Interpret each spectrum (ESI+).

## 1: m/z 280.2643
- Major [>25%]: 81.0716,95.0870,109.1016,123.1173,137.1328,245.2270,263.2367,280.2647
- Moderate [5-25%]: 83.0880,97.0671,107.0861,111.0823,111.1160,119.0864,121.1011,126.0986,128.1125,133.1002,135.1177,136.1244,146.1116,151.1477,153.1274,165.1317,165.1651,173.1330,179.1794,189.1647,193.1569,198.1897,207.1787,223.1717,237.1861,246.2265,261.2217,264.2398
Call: The ion is C18H34NO+. Elutes at 594 s.
Peak assignments: 107.0861: C8H11+; 109.1016: C8H13+; 111.1160: C8H15+; 119.0864: C9H11+; 121.1011: C9H13+; 123.1173: C9H15+; 133.1002: C10H13+; 135.1177: C10H15+; 137.1328: C10H17+; 151.1477: C11H19+; 153.1274: C10H17O+; 179.1794: C13H23+; 245.2270: C18H29+; 263.2367: C18H31O+; 280.2647: C18H34NO+ precursor

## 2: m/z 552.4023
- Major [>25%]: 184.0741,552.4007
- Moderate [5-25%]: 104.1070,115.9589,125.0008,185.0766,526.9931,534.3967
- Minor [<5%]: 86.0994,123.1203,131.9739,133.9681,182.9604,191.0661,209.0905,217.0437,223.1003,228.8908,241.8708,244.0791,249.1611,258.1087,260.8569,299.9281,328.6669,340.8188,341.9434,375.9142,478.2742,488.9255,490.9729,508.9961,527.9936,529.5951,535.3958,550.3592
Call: LPC 20:0, C28H58NO7P, [M+H]+; lysophosphatidylcholine by its class-specific fragments. The spectrum gives chain length, not branching or attachment site. Elutes at 601 s.
Peak assignments: 104.1070: C5H14NO+; 184.0741: C5H15NO4P+; 258.1087: C8H21NO6P+; 552.4007: C28H59NO7P+ precursor

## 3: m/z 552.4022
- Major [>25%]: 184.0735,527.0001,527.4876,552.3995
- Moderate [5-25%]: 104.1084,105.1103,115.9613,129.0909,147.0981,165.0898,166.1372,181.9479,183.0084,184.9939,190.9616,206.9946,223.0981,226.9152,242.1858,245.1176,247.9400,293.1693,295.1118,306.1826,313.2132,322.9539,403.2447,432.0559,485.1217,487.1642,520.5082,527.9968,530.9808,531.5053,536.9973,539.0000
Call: lysophosphatidylcholine; LPC 20:0; C28H58NO7P; [M+H]+. Elutes at 603 s.
Peak assignments: 129.0909: C7H13O2+; 184.0735: C5H15NO4P+; 245.1176: C15H17O3+; 306.1826: C14H29NO4P+; 313.2132: C14H34O5P+; 552.3995: C28H59NO7P+ precursor

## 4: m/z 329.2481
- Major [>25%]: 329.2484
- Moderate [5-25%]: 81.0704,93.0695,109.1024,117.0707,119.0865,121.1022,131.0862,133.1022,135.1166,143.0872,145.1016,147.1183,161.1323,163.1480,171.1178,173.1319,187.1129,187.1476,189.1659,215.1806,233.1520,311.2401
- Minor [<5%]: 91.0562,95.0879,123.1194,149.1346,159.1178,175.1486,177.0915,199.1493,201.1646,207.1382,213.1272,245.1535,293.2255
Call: The ion is C22H33O2+. Elutes at 614 s.
Peak assignments: 81.0704: C6H9+; 93.0695: C7H9+; 117.0707: C9H9+; 119.0865: C9H11+; 131.0862: C10H11+; 135.1166: C10H15+; 145.1016: C11H13+; 159.1178: C12H15+; 161.1323: C12H17+; 163.1480: C12H19+; 173.1319: C13H17+; 175.1486: C13H19+; 177.0915: C11H13O2+; 187.1476: C14H19+; 201.1646: C15H21+; 207.1382: C13H19O2+; 213.1272: C15H17O+; 245.1535: C16H21O2+; 293.2255: C22H29+; 329.2484: C22H33O2+ precursor

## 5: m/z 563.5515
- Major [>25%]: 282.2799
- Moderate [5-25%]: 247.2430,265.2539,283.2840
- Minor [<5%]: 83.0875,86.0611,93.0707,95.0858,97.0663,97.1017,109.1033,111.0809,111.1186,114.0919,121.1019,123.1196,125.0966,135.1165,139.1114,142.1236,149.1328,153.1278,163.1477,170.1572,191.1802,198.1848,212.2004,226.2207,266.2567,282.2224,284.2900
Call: The ion is C36H71N2O2+. Class: Fatty Acyls. Elutes at 616 s.
Peak assignments: 247.2430: C18H31+; 265.2539: C18H33O+; 282.2799: C18H36NO+

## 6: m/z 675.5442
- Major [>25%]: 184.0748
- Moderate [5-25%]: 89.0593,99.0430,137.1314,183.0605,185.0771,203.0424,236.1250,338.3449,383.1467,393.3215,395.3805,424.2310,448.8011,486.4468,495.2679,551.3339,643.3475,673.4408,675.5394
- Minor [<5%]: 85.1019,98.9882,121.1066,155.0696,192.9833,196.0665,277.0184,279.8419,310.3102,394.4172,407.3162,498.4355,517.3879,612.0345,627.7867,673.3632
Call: Level 3: SM 32:1;O2 | C37H75N2O6P | [M+H]+. Elutes at 714 s.
Peak assignments: 85.1019: C6H13+; 155.0696: C8H11O3+; 184.0748: C12H10NO+; 203.0424: C3H12N2O6P+; 310.3102: C20H40NO+; 675.5394: C37H76N2O6P+ precursor

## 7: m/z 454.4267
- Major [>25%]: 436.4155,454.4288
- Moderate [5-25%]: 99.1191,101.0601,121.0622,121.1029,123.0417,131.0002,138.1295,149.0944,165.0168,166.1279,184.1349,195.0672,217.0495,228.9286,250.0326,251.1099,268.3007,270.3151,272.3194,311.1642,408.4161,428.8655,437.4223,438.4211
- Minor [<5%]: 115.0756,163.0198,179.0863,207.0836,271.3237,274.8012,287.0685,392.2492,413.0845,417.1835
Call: The ion is C28H56NO3+. Elutes at 717 s.
Peak assignments: 101.0601: C5H9O2+; 115.0756: C6H11O2+; 268.3007: C18H38N+; 270.3151: C18H40N+; 436.4155: C28H54NO2+; 454.4288: C28H56NO3+ precursor

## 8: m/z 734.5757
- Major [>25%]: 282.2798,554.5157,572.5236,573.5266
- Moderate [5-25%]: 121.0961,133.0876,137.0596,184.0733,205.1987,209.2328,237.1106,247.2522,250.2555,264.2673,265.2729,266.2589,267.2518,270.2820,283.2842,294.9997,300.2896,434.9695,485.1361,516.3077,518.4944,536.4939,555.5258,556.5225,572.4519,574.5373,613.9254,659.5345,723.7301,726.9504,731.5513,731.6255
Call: Ion C40H80NO10+, likely [M+H]+ of C40H79NO10; structure open. Class: Sphingolipids. Elutes at 725 s.
Peak assignments: 137.0596: C8H9O2+; 184.0733: C9H12O4+•; 264.2673: C18H34N+; 282.2798: C18H36NO+; 300.2896: C18H38NO2+; 536.4939: C38H64O+•; 554.5157: C34H68NO4+; 572.4519: C32H62NO7+; 572.5236: C34H70NO5+; 573.5266: C38H69O3+; 574.5373: C34H72NO5+

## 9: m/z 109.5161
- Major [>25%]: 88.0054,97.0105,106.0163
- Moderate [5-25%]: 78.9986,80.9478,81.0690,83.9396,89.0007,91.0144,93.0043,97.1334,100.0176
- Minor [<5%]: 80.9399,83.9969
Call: Not annotated. Elutes at 739 s.

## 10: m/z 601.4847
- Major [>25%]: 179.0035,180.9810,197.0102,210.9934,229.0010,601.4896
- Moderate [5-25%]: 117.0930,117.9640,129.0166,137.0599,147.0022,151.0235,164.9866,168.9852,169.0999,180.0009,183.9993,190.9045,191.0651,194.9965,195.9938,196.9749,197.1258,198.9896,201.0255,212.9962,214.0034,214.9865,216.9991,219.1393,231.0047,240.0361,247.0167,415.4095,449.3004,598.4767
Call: Unknown. Elutes at 751 s.

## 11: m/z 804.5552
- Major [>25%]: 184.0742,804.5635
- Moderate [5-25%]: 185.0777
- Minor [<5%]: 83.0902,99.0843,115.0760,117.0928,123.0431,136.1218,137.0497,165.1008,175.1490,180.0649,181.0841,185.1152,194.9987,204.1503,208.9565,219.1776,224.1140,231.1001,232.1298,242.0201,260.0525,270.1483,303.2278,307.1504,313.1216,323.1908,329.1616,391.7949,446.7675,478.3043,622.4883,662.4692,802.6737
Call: [M+H]+ of PC 38:7, C46H78NO8P (rule-based lipid annotation). Elutes at 759 s.
Peak assignments: 184.0742: C5H15NO4P+

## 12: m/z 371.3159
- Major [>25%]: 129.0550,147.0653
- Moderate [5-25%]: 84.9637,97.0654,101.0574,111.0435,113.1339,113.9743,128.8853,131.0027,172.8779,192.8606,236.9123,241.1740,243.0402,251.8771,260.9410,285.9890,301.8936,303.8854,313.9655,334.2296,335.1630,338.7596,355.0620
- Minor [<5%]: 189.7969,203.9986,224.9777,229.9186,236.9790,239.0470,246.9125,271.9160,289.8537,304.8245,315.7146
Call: The ion is C22H43O4+. Elutes at 871 s.
Peak assignments: 97.0654: C6H9O+; 111.0435: C6H7O2+; 129.0550: C6H9O3+; 147.0653: C6H11O4+

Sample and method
Species: Mus musculus
Acquired on: maXis 4G
Preparation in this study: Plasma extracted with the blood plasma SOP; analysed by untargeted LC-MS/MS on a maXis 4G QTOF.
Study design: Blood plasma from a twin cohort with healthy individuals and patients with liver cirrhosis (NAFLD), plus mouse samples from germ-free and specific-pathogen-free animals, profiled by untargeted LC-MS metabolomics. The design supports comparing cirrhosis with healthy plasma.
Sample: group: germ-free mouse
Project: Nobel twin study blood plasma
Tags: blood, serum, twins, NAFLD, Cirrhosis
